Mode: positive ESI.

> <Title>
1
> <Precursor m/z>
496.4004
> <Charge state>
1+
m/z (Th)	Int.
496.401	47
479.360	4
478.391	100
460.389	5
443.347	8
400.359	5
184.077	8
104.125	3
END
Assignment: Best ion formula, uncertain: C29H54NO5+. Estimated probability 0.82. Elutes at 3.2 min.
Annotated peaks: 184.077 C12H10NO+ | 400.359 C27H46NO+ (C2H8O4 lost) | 478.391 C29H52NO4+ (H2O lost) | 496.401 C29H54NO5+ precursor

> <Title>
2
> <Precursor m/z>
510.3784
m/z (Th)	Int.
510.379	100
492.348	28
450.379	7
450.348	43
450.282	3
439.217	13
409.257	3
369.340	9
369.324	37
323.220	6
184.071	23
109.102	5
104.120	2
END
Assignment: Unassigned. Elutes at 3.2 min.

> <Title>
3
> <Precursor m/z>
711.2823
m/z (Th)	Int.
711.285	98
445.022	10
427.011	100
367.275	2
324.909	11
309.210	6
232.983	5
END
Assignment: Not annotated. Elutes at 3.2 min.

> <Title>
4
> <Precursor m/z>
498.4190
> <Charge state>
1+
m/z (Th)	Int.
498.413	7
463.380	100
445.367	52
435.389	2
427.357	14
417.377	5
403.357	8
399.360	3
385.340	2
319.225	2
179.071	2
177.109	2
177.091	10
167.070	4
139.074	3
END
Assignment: Ion C29H56NO5+, likely [M+NH4]+ of C29H52O5; structure open. Estimated probability 0.98. Elutes at 3.5 min.
Annotated peaks: 177.091 C11H13O2+ | 403.357 C27H47O2+ (C2H9NO3 lost) | 427.357 C29H47O2+ (H9NO3 lost) | 445.367 C29H49O3+ (2 H2O + NH3 lost) | 463.380 C29H51O4+ (H2O + NH3 lost) | 498.413 C29H56NO5+ precursor

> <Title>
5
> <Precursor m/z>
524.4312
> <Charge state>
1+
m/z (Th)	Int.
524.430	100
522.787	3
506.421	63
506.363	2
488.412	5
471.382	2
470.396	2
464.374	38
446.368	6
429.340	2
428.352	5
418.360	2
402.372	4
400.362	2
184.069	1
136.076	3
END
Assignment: Best ion formula, uncertain: C31H58NO5+. Estimated probability 0.73. Elutes at 3.8 min.
Annotated peaks: 136.076 C8H10NO+ | 402.372 C27H48NO+ | 428.352 C28H46NO2+ (C3H12O3 lost) | 464.374 C28H50NO4+ (C3H8O lost) | 488.412 C31H54NO3+ (2 H2O lost) | 506.421 C31H56NO4+ (H2O lost) | 524.430 C31H58NO5+ precursor

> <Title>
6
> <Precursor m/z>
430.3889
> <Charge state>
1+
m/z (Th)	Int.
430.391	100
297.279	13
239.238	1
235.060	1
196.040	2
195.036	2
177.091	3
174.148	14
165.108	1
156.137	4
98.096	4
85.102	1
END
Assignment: Ion C25H52NO4+, likely [M+H]+ of C25H51NO4; structure open. Likely class: Fatty Acyls. Estimated probability 0.95. Elutes at 4.1 min.
Structure candidates for C25H51NO4 [M+H]+, most likely first: CCCCCCCCCCCCCCCC(=O)OC(C)CN(CC(C)O)CC(C)O (in silico), p=0.17 | other, p=0.83
Annotated peaks: 85.102 C6H13+ | 98.096 C6H12N+ | 174.148 C9H20NO2+ | 239.238 C16H31O+ | 297.279 C19H37O2+ | 430.391 C25H52NO4+ precursor

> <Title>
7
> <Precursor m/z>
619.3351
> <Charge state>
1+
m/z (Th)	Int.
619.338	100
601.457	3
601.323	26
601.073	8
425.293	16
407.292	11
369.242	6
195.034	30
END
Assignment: Formula C37H44F2N2O4 ([M+H]+), rings plus double bonds: 16. No structure assigned. Elutes at 4.3 min.
Annotated peaks: 407.292 C23H39N2O4+ | 601.323 C37H43F2N2O3+ (H2O lost) | 619.338 C37H45F2N2O4+ precursor

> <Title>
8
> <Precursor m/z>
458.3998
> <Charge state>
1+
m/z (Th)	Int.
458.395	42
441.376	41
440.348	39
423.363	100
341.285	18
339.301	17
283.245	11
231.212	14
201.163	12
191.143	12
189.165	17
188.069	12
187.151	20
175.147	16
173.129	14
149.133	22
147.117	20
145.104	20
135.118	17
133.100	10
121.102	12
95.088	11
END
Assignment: Ion C30H52NO2+, likely [M+NH4]+ of C30H48O2; structure open. Estimated probability 0.92. Elutes at 4.3 min.
Annotated peaks: 121.102 C9H13+ | 135.118 C10H15+ | 147.117 C11H15+ | 149.133 C11H17+ | 175.147 C13H19+ | 189.165 C14H21+ | 191.143 C13H19O+ | 201.163 C15H21+ | 231.212 C17H27+ | 341.285 C24H37O+ | 423.363 C30H47O+ (H2O + NH3 lost) | 458.395 C30H52NO2+ precursor

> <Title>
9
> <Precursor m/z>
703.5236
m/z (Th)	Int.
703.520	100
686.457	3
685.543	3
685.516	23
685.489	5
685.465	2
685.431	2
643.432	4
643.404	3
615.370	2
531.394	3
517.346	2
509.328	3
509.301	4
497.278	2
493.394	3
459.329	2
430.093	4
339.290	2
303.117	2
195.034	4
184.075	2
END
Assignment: No confident match or formula. Elutes at 4.3 min.

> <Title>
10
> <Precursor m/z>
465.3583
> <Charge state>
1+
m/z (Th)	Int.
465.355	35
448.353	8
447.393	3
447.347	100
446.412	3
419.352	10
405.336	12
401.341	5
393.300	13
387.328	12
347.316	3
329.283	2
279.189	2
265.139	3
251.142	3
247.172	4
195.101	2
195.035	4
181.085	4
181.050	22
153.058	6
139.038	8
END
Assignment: Formula C28H48O5 ([M+H]+), rings plus double bonds: 5. No structure assigned. Elutes at 4.6 min.
Annotated peaks: 139.038 C7H7O3+ | 181.050 C9H9O4+ | 387.328 C26H43O2+ (C2H6O3 lost) | 393.300 C24H41O4+ (C4H8O lost) | 401.341 C27H45O2+ (CH2O2 + H2O lost) | 405.336 C26H45O3+ (C2H4O2 lost) | 419.352 C27H47O3+ (CH2O2 lost) | 447.347 C28H47O4+ (H2O lost) | 465.355 C28H49O5+ precursor

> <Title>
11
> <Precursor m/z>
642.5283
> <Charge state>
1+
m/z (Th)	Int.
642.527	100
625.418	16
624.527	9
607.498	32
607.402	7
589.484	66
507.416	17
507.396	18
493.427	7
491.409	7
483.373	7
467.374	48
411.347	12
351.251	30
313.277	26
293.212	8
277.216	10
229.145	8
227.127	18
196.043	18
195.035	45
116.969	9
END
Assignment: The ion is C37H72NO7+. Estimated probability 0.90. Elutes at 5.0 min.
Annotated peaks: 227.127 C12H19O4+ | 229.145 C12H21O4+ | 277.216 C18H29O2+ | 293.212 C18H29O3+ | 313.277 C22H35N+• | 351.251 C21H35O4+ | 411.347 C25H47O4+ | 467.374 C28H51O5+ | 493.427 C31H57O4+ | 589.484 C37H65O5+ (2 H2O + NH3 lost) | 642.527 C37H72NO7+ precursor

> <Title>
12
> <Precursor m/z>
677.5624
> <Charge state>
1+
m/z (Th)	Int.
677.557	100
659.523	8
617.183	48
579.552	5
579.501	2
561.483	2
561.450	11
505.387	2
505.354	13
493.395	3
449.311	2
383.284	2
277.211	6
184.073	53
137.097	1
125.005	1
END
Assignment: SM 32:0;O2, C37H77N2O6P, [M+H]+; sphingomyelin by its class-specific fragments. Elutes at 5.4 min.
Annotated peaks: 184.073 C5H15NO4P+ | 677.557 C37H78N2O6P+ precursor

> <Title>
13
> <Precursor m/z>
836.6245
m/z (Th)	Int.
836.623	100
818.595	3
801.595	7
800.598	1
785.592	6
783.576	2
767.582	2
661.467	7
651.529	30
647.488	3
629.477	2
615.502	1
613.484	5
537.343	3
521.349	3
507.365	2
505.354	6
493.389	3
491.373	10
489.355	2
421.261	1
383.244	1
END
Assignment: Unassigned. Elutes at 5.5 min.

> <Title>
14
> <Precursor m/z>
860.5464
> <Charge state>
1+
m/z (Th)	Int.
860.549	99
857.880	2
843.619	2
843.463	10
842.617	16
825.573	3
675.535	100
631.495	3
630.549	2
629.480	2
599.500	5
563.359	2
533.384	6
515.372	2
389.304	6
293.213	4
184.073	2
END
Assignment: phosphatidylserine; PS 42:8; C48H78NO10P; [M+H]+. Elutes at 5.6 min.
Annotated peaks: 389.304 C25H41O3+ | 533.384 C32H53O6+ | 860.549 C48H79NO10P+ precursor

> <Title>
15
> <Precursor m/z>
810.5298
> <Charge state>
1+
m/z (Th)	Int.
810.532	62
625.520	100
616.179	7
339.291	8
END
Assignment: phosphatidylserine; PS 38:5; C44H76NO10P; [M+H]+. Elutes at 5.7 min.
Annotated peaks: 339.291 C21H39O3+ | 810.532 C44H77NO10P+ precursor

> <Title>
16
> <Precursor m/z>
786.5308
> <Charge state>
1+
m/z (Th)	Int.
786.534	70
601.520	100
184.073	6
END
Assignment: phosphatidylserine; PS 36:3; C42H76NO10P; [M+H]+. Elutes at 5.9 min.
Annotated peaks: 601.520 C39H69O4+ | 786.534 C42H77NO10P+ precursor

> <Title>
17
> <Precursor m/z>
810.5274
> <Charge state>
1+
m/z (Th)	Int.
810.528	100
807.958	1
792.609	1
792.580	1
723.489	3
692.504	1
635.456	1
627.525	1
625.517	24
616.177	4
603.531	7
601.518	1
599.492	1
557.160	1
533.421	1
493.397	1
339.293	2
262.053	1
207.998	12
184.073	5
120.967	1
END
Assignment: Fragments are those of a phosphatidylserine. Mass fits PS 38:5, C44H76NO10P, as [M+H]+. Elutes at 6.0 min.

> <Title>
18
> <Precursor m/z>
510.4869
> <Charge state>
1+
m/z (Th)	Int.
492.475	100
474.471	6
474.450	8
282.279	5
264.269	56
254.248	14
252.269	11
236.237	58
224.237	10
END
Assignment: Lipid: Cer 32:1;O2 (C32H63NO3, [M+H]+). Elutes at 6.2 min.
Annotated peaks: 224.237 C15H30N+ | 236.237 C16H30N+ | 252.269 C17H34N+ | 254.248 C16H32NO+ | 264.269 C18H34N+ | 282.279 C18H36NO+

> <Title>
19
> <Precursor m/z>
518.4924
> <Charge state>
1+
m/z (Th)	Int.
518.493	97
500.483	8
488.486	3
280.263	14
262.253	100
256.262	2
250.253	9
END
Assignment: The ion is C34H64NO2+. Estimated probability 1.00. Elutes at 6.3 min.
Annotated peaks: 250.253 C17H32N+ | 262.253 C18H32N+ | 280.263 C18H34NO+ | 500.483 C34H62NO+ (H2O lost) | 518.493 C34H64NO2+ precursor

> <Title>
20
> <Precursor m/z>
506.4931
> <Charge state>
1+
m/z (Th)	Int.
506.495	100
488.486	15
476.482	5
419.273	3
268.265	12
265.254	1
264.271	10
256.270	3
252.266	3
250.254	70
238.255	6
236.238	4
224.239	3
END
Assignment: Ion C33H64NO2+, likely [M+H-H2O]+ of C33H65NO3; structure open. Likely class: Sphingolipids. Estimated probability 0.99. Elutes at 6.5 min.
Annotated peaks: 236.238 C16H30N+ | 250.254 C17H32N+ | 268.265 C17H34NO+ | 476.482 C32H62NO+ (CH2O lost) | 488.486 C33H62NO+ (H2O lost) | 506.495 C33H64NO2+ precursor

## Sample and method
Study organism: Homo sapiens/Rattus norvegicus
Method: QTOF positive mode
Project: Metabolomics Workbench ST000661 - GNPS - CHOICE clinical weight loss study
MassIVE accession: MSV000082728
